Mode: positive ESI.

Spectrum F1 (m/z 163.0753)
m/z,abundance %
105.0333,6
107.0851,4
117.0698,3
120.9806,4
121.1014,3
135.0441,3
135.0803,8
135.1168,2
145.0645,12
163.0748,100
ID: Composition C10H11O2+; not identified further. Retention 0.8 min.
Fragment ions: m/z 105.0333 C7H5O+ loss of C3H6O; m/z 107.0851 C8H11+ loss of C2O2; m/z 117.0698 C9H9+ loss of CH2O2; m/z 135.0441 C8H7O2+ loss of C2H4; m/z 135.0803 C9H11O+ loss of CO; m/z 145.0645 C10H9O+ loss of H2O; m/z 163.0748 C10H11O2+ (precursor)
Structure candidates for C10H10O2 [M+H]+, most likely first: Allyl benzoate, C=CCOC(=O)c1ccccc1 (0.34); Benzoylacetone, CC(=O)CC(=O)c1ccccc1 (0.17); none of these (0.49)

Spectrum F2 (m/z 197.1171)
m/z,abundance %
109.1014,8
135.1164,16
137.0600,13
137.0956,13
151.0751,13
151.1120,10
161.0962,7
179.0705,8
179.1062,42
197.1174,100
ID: Composition C11H17O3+; not identified further. Retention 0.8 min.
Fragment ions: m/z 109.1014 C8H13+ loss of C3H4O3; m/z 135.1164 C10H15+ loss of CH2O3; m/z 137.0600 C8H9O2+ loss of C3H8O; m/z 137.0956 C9H13O+ loss of C2H4O2; m/z 151.0751 C9H11O2+ loss of C2H6O; m/z 151.1120 C10H15O+ loss of CH2O2; m/z 161.0962 C11H13O+ loss of 2 H2O; m/z 179.1062 C11H15O2+ loss of H2O; m/z 197.1174 C11H17O3+ (precursor)

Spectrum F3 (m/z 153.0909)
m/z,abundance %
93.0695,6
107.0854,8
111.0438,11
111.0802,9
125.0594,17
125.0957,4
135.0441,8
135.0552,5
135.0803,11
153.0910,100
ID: Composition C9H13O2+; not identified further. Retention 0.8 min.
Fragment ions: m/z 93.0695 C7H9+ loss of C2H4O2; m/z 107.0854 C8H11+ loss of CH2O2; m/z 111.0438 C6H7O2+ loss of C3H6; m/z 111.0802 C7H11O+ loss of C2H2O; m/z 125.0594 C7H9O2+ loss of C2H4; m/z 125.0957 C8H13O+ loss of CO; m/z 135.0803 C9H11O+ loss of H2O; m/z 153.0910 C9H13O2+ (precursor)

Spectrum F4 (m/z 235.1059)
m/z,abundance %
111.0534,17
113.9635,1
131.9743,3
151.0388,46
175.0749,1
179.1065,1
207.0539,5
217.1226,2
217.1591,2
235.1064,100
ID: Not annotated. Retention 0.9 min.

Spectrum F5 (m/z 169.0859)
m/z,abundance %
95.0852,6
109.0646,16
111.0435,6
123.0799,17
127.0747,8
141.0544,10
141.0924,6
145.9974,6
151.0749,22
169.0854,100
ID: Formula only (level 4): C9H12O3, [M+H]+. Retention 1.0 min.
Fragment ions: m/z 95.0852 C7H11+ loss of C2H2O3; m/z 109.0646 C7H9O+ loss of C2H4O2; m/z 111.0435 C6H7O2+ loss of C3H6O; m/z 123.0799 C8H11O+ loss of CH2O2; m/z 127.0747 C7H11O2+ loss of C2H2O; m/z 141.0544 C7H9O3+ loss of C2H4; m/z 151.0749 C9H11O2+ loss of H2O; m/z 169.0854 C9H13O3+ (precursor)

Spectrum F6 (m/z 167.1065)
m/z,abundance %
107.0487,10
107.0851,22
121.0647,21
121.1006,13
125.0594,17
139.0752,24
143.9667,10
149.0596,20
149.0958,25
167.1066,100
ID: Composition C10H15O2+; not identified further. Retention 1.1 min.
Fragment ions: m/z 107.0487 C7H7O+ loss of C3H8O; m/z 107.0851 C8H11+ loss of C2H4O2; m/z 121.0647 C8H9O+ loss of C2H6O; m/z 121.1006 C9H13+ loss of CH2O2; m/z 125.0594 C7H9O2+ loss of C3H6; m/z 139.0752 C8H11O2+ loss of C2H4; m/z 149.0958 C10H13O+ loss of H2O; m/z 167.1066 C10H15O2+ (precursor)

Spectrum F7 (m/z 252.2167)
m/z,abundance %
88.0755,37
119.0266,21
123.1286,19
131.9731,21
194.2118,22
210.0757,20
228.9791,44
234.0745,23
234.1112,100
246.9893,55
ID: Unknown. Retention 1.1 min.

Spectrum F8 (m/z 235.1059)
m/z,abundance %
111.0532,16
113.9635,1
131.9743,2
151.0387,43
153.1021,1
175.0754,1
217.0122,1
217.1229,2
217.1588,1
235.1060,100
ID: No confident match or formula. Retention 1.2 min.

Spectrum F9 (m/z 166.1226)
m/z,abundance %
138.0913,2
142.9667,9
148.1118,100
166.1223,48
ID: Composition C10H16NO+; not identified further. Likely class: Benzene and substituted derivatives. Retention 1.4 min.
Fragment ions: m/z 148.1118 C10H14N+ loss of H2O; m/z 166.1223 C10H16NO+ (precursor)

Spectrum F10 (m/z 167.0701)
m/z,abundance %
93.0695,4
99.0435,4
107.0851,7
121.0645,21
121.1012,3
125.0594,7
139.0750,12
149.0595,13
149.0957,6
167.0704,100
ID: Level 3: related to the [M+H-H2O]+ ion of 3,4-dihydroxyphenylglycol, OCC(O)c1ccc(O)c(O)c1, with +CH2 (+14.0157 Da). (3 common, 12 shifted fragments) That gives C9H11O3+. Suggests one more CH2 (methylated form or homolog). The formula is firmer than the structure. Retention 1.7 min.
Fragment ions: m/z 93.0695 C7H9+ loss of C2H2O3; m/z 121.0645 C8H9O+ loss of CH2O2; m/z 125.0594 C7H9O2+ loss of C2H2O; m/z 139.0750 C8H11O2+ loss of CO; m/z 149.0595 C9H9O2+ loss of H2O; m/z 167.0704 C9H11O3+ (precursor)

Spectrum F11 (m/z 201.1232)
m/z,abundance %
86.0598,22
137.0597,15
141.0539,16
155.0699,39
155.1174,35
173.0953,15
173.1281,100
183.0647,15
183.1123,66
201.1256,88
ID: Composition C9H17N2O3+; not identified further. Retention 1.7 min.
Fragment ions: m/z 86.0598 C4H8NO+; m/z 137.0597 C8H9O2+ loss of CH8N2O; m/z 141.0539 C7H9O3+ loss of C2H8N2; m/z 155.0699 C8H11O3+ loss of CH6N2; m/z 155.1174 C8H15N2O+ loss of CH2O2; m/z 173.1281 C8H17N2O2+ loss of CO; m/z 183.1123 C9H15N2O2+ loss of H2O

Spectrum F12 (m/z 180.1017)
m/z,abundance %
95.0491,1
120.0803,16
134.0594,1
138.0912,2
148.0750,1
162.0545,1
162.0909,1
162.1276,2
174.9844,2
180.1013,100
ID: Composition C10H14NO2+; not identified further. Retention 1.7 min.
Fragment ions: m/z 120.0803 C8H10N+ loss of C2H4O2; m/z 134.0594 C8H8NO+ loss of C2H6O; m/z 138.0912 C8H12NO+ loss of C2H2O; m/z 148.0750 C9H10NO+ loss of CH4O; m/z 162.0909 C10H12NO+ loss of H2O; m/z 180.1013 C10H14NO2+ (precursor)

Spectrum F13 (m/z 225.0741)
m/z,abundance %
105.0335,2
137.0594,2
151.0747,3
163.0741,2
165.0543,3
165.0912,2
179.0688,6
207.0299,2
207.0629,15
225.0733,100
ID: Ion C9H14NaO5+, likely [M+Na]+ of C9H14O5; structure open. Retention 1.7 min.
Fragment ions: m/z 105.0335 C7H5O+; m/z 137.0594 C8H9O2+ loss of CH5NaO3; m/z 151.0747 C9H11O2+ loss of H3NaO3; m/z 165.0543 C9H9O3+ loss of H5NaO2; m/z 207.0629 C9H12NaO4+ loss of H2O; m/z 225.0733 C9H14NaO5+ (precursor)

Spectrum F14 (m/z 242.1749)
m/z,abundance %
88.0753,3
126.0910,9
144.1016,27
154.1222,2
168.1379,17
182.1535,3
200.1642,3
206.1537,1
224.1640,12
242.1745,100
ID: Ion C13H24NO3+, likely [M+H]+ of C13H23NO3; structure open. Retention 1.9 min.
Fragment ions: m/z 88.0753 C4H10NO+; m/z 126.0910 C7H12NO+; m/z 144.1016 C7H14NO2+ loss of C6H10O; m/z 154.1222 C9H16NO+ loss of C4H8O2; m/z 168.1379 C10H18NO+ loss of C3H6O2; m/z 182.1535 C11H20NO+ loss of C2H4O2; m/z 200.1642 C11H22NO2+ loss of C2H2O; m/z 206.1537 C13H20NO+ loss of 2 H2O; m/z 224.1640 C13H22NO2+ loss of H2O; m/z 242.1745 C13H24NO3+ (precursor)

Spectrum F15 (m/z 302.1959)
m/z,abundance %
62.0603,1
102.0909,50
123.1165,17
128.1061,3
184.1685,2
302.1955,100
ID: Ion C15H28NO5+, likely [M+H]+ of C15H27NO5; structure open. Retention 1.9 min.
Fragment ions: m/z 102.0909 C5H12NO+; m/z 123.1165 C9H15+; m/z 128.1061 C7H14NO+; m/z 302.1955 C15H28NO5+ (precursor)
Structure candidates for C15H27NO5 [M+H]+, most likely first: CC1(C)CC(OC(=O)CCC(=O)O)CC(C)(C)N1CCO (0.62); CC1(C)CC(O)CC(C)(C)N1CCOC(=O)CCC(=O)O (0.05); CCON1C(C)(C)CC(OC(=O)CCC(=O)O)CC1(C)C (0.04); CC(O)N1C(C)(C)CC(OC(=O)CCC(=O)O)CC1(C)C (0.03); none of these (0.26)

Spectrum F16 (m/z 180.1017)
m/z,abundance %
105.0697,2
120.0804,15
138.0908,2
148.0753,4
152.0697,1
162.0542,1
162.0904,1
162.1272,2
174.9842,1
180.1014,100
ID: Composition C10H14NO2+; not identified further. Retention 2.1 min.
Fragment ions: m/z 105.0697 C8H9+ loss of C2H5NO2; m/z 120.0804 C8H10N+ loss of C2H4O2; m/z 138.0908 C8H12NO+ loss of C2H2O; m/z 148.0753 C9H10NO+ loss of CH4O; m/z 152.0697 C8H10NO2+ loss of C2H4; m/z 162.0904 C10H12NO+ loss of H2O; m/z 180.1014 C10H14NO2+ (precursor)

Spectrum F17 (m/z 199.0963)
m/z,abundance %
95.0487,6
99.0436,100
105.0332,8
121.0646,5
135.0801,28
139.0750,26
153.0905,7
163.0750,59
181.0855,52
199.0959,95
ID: Ion C10H15O4+, likely [M+H]+ of C10H14O4; structure open. Retention 2.2 min.
Fragment ions: m/z 95.0487 C6H7O+; m/z 99.0436 C5H7O2+; m/z 105.0332 C7H5O+ loss of C3H10O3; m/z 121.0646 C8H9O+ loss of C2H6O3; m/z 135.0801 C9H11O+ loss of CH2O2 + H2O; m/z 139.0750 C8H11O2+ loss of C2H4O2; m/z 153.0905 C9H13O2+ loss of CH2O2; m/z 163.0750 C10H11O2+ loss of 2 H2O; m/z 181.0855 C10H13O3+ loss of H2O; m/z 199.0959 C10H15O4+ (precursor)
Structure candidates for C10H14O4 [M+H]+, most likely first: 1-(2-methyl-5-oxooxolan-2-yl)pentane-1,4-dione, CC(=O)CCC(=O)C1(C)CCC(=O)O1 (0.20); none of these (0.80)

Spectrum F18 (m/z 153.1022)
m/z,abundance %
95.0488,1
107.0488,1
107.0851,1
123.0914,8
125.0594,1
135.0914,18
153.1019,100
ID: Composition C8H13N2O+; not identified further. Retention 2.3 min.
Fragment ions: m/z 123.0914 C7H11N2+ loss of CH2O; m/z 135.0914 C8H11N2+ loss of H2O; m/z 153.1019 C8H13N2O+ (precursor)
Structure candidates for C8H12N2O [M+H]+, most likely first: 2-(3,6-dimethylpyrazin-2-yl)ethanol, Cc1cnc(C)c(CCO)n1 (0.12); Cc1cnc(CCO)c(C)n1 (in silico) (0.04); none of these (0.84)

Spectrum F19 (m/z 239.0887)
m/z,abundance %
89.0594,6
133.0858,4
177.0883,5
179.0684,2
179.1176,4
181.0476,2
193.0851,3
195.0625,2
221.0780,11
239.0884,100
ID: Ion C10H16NaO5+, likely [M+Na]+ of C10H16O5; structure open. Retention 2.3 min.
Fragment ions: m/z 89.0594 C4H9O2+; m/z 133.0858 C6H13O3+; m/z 177.0883 C9H14NaO2+ loss of CH2O3; m/z 179.0684 C8H12NaO3+ loss of C2H4O2; m/z 181.0476 C7H10NaO4+ loss of C3H6O; m/z 195.0625 C8H12NaO4+ loss of C2H4O; m/z 221.0780 C10H14NaO4+ loss of H2O; m/z 239.0884 C10H16NaO5+ (precursor)

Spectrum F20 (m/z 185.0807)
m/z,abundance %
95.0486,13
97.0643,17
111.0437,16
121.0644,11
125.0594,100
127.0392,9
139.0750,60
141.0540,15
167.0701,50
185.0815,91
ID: Ion C9H13O4+, likely [M+H]+ of C9H12O4; structure open. Retention 2.3 min.
Fragment ions: m/z 95.0486 C6H7O+ loss of C3H6O3; m/z 97.0643 C6H9O+ loss of C3H4O3; m/z 111.0437 C6H7O2+ loss of C3H6O2; m/z 121.0644 C8H9O+ loss of CH2O2 + H2O; m/z 125.0594 C7H9O2+ loss of C2H4O2; m/z 127.0392 C6H7O3+ loss of C3H6O; m/z 139.0750 C8H11O2+ loss of CH2O2; m/z 141.0540 C7H9O3+ loss of C2H4O; m/z 167.0701 C9H11O3+ loss of H2O; m/z 185.0815 C9H13O4+ (precursor)

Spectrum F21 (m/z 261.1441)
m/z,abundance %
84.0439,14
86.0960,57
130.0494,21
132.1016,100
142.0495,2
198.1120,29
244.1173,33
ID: [M+H]+, C11H20N2O5, CC(C)CC(N=C(O)CCC(N)C(=O)O)C(=O)O, gamma-Glutamylleucine [level 2] Isomers are not excluded. Compound class: Carboxylic acids and derivatives. Retention 2.3 min.
Fragment ions: m/z 84.0439 C4H6NO+; m/z 86.0960 C5H12N+; m/z 130.0494 C5H8NO3+; m/z 132.1016 C6H14NO2+; m/z 142.0495 C6H8NO3+; m/z 198.1120 C10H16NO3+ loss of CH5NO2; m/z 244.1173 C11H18NO5+ loss of NH3

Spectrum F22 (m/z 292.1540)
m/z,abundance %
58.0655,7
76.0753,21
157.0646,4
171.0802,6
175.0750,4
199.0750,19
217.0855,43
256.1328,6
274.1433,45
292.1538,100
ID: Ion C16H22NO4+, likely [M+H]+ of C16H21NO4; structure open. Retention 2.8 min.
Fragment ions: m/z 58.0655 C3H8N+; m/z 76.0753 C3H10NO+; m/z 157.0646 C11H9O+; m/z 171.0802 C12H11O+; m/z 175.0750 C11H11O2+; m/z 199.0750 C13H11O2+ loss of C3H11NO2; m/z 217.0855 C13H13O3+ loss of C3H9NO; m/z 256.1328 C16H18NO2+ loss of 2 H2O; m/z 274.1433 C16H20NO3+ loss of H2O; m/z 292.1538 C16H22NO4+ (precursor)

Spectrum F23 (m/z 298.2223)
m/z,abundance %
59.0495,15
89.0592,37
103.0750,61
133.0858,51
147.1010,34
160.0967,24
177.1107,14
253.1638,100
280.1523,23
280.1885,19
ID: Composition C13H32NO6+; not identified further. Likely class: Organooxygen compounds. Retention 3.0 min.
Fragment ions: m/z 59.0495 C3H7O+; m/z 89.0592 C4H9O2+; m/z 103.0750 C5H11O2+; m/z 133.0858 C6H13O3+; m/z 147.1010 C7H15O3+; m/z 160.0967 C7H14NO3+; m/z 253.1638 C11H25O6+ loss of C2H7N

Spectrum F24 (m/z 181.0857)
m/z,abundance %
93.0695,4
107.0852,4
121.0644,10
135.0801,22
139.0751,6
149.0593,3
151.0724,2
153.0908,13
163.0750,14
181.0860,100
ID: Composition C10H13O3+; not identified further. Retention 3.2 min.
Fragment ions: m/z 93.0695 C7H9+ loss of C3H4O3; m/z 107.0852 C8H11+ loss of C2H2O3; m/z 121.0644 C8H9O+ loss of C2H4O2; m/z 135.0801 C9H11O+ loss of CH2O2; m/z 139.0751 C8H11O2+ loss of C2H2O; m/z 149.0593 C9H9O2+ loss of CH4O; m/z 153.0908 C9H13O2+ loss of CO; m/z 163.0750 C10H11O2+ loss of H2O; m/z 181.0860 C10H13O3+ (precursor)

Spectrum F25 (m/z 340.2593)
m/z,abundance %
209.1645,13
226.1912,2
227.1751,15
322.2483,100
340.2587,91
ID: Composition C18H34N3O3+; not identified further. Likely class: Lactams. Retention 3.3 min.
Fragment ions: m/z 209.1645 C12H21N2O+; m/z 227.1751 C12H23N2O2+; m/z 322.2483 C18H32N3O2+ loss of H2O; m/z 340.2587 C18H34N3O3+ (precursor)

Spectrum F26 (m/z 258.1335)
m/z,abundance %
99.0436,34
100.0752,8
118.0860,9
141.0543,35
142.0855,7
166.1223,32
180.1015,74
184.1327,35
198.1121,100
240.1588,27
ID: Composition C12H20NO5+; not identified further. Retention 3.3 min.
Fragment ions: m/z 99.0436 C5H7O2+; m/z 100.0752 C5H10NO+; m/z 118.0860 C5H12NO2+; m/z 141.0543 C7H9O3+; m/z 142.0855 C7H12NO2+; m/z 166.1223 C10H16NO+ loss of C2H4O4; m/z 180.1015 C10H14NO2+ loss of C2H6O3; m/z 184.1327 C10H18NO2+ loss of C2H2O3; m/z 198.1121 C10H16NO3+ loss of C2H4O2

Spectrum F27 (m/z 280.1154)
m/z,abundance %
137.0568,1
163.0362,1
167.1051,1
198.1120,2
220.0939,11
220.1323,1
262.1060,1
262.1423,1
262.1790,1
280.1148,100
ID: Ion C12H19NNaO5+, likely [M+Na]+ of C12H19NO5; structure open. Retention 3.3 min.
Fragment ions: m/z 137.0568 C6H10NaO2+; m/z 163.0362 C7H8NaO3+; m/z 198.1120 C10H16NO3+ loss of C2H3NaO2; m/z 220.0939 C10H15NNaO3+ loss of C2H4O2; m/z 280.1148 C12H19NNaO5+ (precursor)

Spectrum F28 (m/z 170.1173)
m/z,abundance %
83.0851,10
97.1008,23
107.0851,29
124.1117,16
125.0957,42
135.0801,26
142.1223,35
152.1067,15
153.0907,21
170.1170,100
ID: Composition C9H16NO2+; not identified further. Retention 3.5 min.
Fragment ions: m/z 83.0851 C6H11+ loss of C3H5NO2; m/z 97.1008 C7H13+ loss of C2H3NO2; m/z 107.0851 C8H11+ loss of CH5NO2; m/z 124.1117 C8H14N+ loss of CH2O2; m/z 125.0957 C8H13O+ loss of CH3NO; m/z 135.0801 C9H11O+ loss of H2O + NH3; m/z 142.1223 C8H16NO+ loss of CO; m/z 152.1067 C9H14NO+ loss of H2O; m/z 153.0907 C9H13O2+ loss of NH3; m/z 170.1170 C9H16NO2+ (precursor)

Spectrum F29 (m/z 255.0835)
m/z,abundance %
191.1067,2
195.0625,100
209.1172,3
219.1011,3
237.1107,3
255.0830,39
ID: Ion C10H16NaO6+, likely [M+Na]+ of C10H16O6; structure open. Retention 3.5 min.
Fragment ions: m/z 195.0625 C8H12NaO4+ loss of C2H4O2; m/z 255.0830 C10H16NaO6+ (precursor)
Structure candidates for C10H16O6 [M+Na]+, most likely first: 4-acetyloxyoctanedioic acid, CC(=O)OC(CCCC(=O)O)CCC(=O)O (0.09); 3-(2-acetyloxypropan-2-yl)pentanedioic acid, CC(=O)OC(C)(C)C(CC(=O)O)CC(=O)O (0.04); none of these (0.87)

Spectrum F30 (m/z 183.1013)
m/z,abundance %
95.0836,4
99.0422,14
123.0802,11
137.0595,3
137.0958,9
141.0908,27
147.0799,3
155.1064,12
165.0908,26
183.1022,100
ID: Composition C10H15O3+; not identified further. Retention 3.7 min.
Fragment ions: m/z 123.0802 C8H11O+ loss of C2H4O2; m/z 137.0595 C8H9O2+ loss of C2H6O; m/z 137.0958 C9H13O+ loss of CH2O2; m/z 141.0908 C8H13O2+ loss of C2H2O; m/z 147.0799 C10H11O+ loss of 2 H2O; m/z 155.1064 C9H15O2+ loss of CO; m/z 165.0908 C10H13O2+ loss of H2O; m/z 183.1022 C10H15O3+ (precursor)

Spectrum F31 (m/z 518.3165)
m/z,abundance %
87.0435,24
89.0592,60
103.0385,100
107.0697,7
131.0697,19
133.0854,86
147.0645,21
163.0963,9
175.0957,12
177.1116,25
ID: Ion C22H48NO12+, likely [M+NH4]+ of C22H44O12; structure open. Likely class: Carboxylic acids and derivatives. Retention 3.7 min.
Fragment ions: m/z 87.0435 C4H7O2+; m/z 89.0592 C4H9O2+; m/z 103.0385 C4H7O3+; m/z 107.0697 C4H11O3+; m/z 131.0697 C6H11O3+; m/z 133.0854 C6H13O3+; m/z 147.0645 C6H11O4+; m/z 163.0963 C7H15O4+; m/z 175.0957 C8H15O4+; m/z 177.1116 C8H17O4+
Structure candidates for C22H44O12 [M+NH4]+, most likely first: CCOC(=O)COCCOCCOCCOCCOCCOCCOCCOCCOCCO (in silico) (0.20); COC(=O)CCOCCOCCOCCOCCOCCOCCOCCOCCOCCO (0.03); none of these (0.77)

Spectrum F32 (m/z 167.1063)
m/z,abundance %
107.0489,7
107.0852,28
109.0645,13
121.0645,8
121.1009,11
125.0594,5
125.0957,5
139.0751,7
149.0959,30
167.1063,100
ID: Composition C10H15O2+; not identified further. Retention 4.0 min.
Fragment ions: m/z 107.0489 C7H7O+ loss of C3H8O; m/z 107.0852 C8H11+ loss of C2H4O2; m/z 109.0645 C7H9O+ loss of C3H6O; m/z 121.0645 C8H9O+ loss of C2H6O; m/z 121.1009 C9H13+ loss of CH2O2; m/z 125.0594 C7H9O2+ loss of C3H6; m/z 125.0957 C8H13O+ loss of C2H2O; m/z 139.0751 C8H11O2+ loss of C2H4; m/z 149.0959 C10H13O+ loss of H2O; m/z 167.1063 C10H15O2+ (precursor)

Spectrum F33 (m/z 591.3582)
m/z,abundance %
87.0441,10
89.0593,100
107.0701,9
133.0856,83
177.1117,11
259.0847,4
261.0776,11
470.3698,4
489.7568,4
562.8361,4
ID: HO-PEG13-OH, OCCOCCOCCOCCOCCOCCOCCOCCOCCOCCOCCOCCOCCO; C26H54O14, [M+H]+. No standard was run. Likely class: Organooxygen compounds. Retention 4.2 min.
Fragment ions: m/z 87.0441 C4H7O2+; m/z 89.0593 C4H9O2+ (piece *CCOCCO); m/z 107.0701 C4H11O3+ (piece *OCCOCCO); m/z 133.0856 C6H13O3+ (piece *CCOCCOCCO); m/z 177.1117 C8H17O4+ (piece *CCOCCOCCOCCO)
Structure candidates for C26H54O14 [M+H]+, most likely first: HO-PEG13-OH, OCCOCCOCCOCCOCCOCCOCCOCCOCCOCCOCCOCCOCCO (0.94); none of these (0.06)

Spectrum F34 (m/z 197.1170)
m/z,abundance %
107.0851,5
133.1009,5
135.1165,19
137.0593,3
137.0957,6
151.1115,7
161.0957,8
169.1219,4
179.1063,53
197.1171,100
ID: Ion C11H17O3+, likely [M+H]+ of C11H16O3; structure open. Retention 4.3 min.
Fragment ions: m/z 107.0851 C8H11+ loss of C3H6O3; m/z 133.1009 C10H13+ loss of CH2O2 + H2O; m/z 135.1165 C10H15+ loss of CH2O3; m/z 137.0593 C8H9O2+ loss of C3H8O; m/z 137.0957 C9H13O+ loss of C2H4O2; m/z 151.1115 C10H15O+ loss of CH2O2; m/z 161.0957 C11H13O+ loss of 2 H2O; m/z 169.1219 C10H17O2+ loss of CO; m/z 179.1063 C11H15O2+ loss of H2O; m/z 197.1171 C11H17O3+ (precursor)
Structure candidates for C11H16O3 [M+H]+, most likely first: Loliolide, CC1(C)CC(O)CC2(C)OC(=O)C=C12 (0.20); none of these (0.80)

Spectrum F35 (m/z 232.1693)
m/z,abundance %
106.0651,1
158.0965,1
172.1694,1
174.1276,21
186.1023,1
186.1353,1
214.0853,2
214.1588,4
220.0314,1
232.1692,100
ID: Ion C15H22NO+, likely [M+H]+ of C15H21NO; structure open. Retention 4.5 min.
Fragment ions: m/z 106.0651 C7H8N+; m/z 174.1276 C12H16N+ loss of C3H6O; m/z 214.1588 C15H20N+ loss of H2O; m/z 232.1692 C15H22NO+ (precursor)

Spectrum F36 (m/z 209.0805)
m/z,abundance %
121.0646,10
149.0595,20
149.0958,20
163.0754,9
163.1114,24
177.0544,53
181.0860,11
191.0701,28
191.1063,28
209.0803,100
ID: Composition C11H13O4+; not identified further. Retention 4.6 min.
Fragment ions: m/z 121.0646 C8H9O+ loss of C3H4O3; m/z 149.0595 C9H9O2+ loss of C2H4O2; m/z 163.0754 C10H11O2+ loss of CH2O2; m/z 177.0544 C10H9O3+ loss of CH4O; m/z 181.0860 C10H13O3+ loss of CO; m/z 191.0701 C11H11O3+ loss of H2O; m/z 209.0803 C11H13O4+ (precursor)

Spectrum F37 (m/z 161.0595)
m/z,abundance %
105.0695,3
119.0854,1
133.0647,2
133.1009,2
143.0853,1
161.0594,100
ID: Composition C10H9O2+; not identified further. Retention 4.8 min.
Fragment ions: m/z 105.0695 C8H9+ loss of C2O2; m/z 133.0647 C9H9O+ loss of CO; m/z 161.0594 C10H9O2+ (precursor)

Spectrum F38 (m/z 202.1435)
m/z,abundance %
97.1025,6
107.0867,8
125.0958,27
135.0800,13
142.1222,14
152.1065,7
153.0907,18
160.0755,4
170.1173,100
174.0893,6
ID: Ion C10H20NO3+, likely [M+H]+ of C10H19NO3; structure open. Retention 4.8 min.
Fragment ions: m/z 125.0958 C8H13O+ loss of C2H7NO2; m/z 135.0800 C9H11O+ loss of CH9NO2; m/z 142.1222 C8H16NO+ loss of C2H4O2; m/z 152.1065 C9H14NO+ loss of CH6O2; m/z 153.0907 C9H13O2+ loss of CH7NO; m/z 170.1173 C9H16NO2+ loss of CH4O
Structure candidates for C10H19NO3 [M+H]+, most likely first: methyl 9-amino-9-oxononanoate, COC(=O)CCCCCCCC(N)=O (0.42); 10-amino-10-oxodecanoic acid, NC(=O)CCCCCCCCC(=O)O (0.03); 8-amino-3,6-dimethyl-8-oxooctanoic acid, CC(CCC(C)CC(=O)O)CC(N)=O (0.03); none of these (0.52)

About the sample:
Source given for the study: environmental samples
Mass spectrometer: LTQ Orbitrap Elite
Preparation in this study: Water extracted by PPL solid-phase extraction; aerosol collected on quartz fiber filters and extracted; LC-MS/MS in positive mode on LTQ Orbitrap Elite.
Setting: coastal air
Method: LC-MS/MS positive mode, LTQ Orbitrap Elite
Material: aerosol
Latitude and longitude as deposited: 32.87 N, 117.25 W
Title: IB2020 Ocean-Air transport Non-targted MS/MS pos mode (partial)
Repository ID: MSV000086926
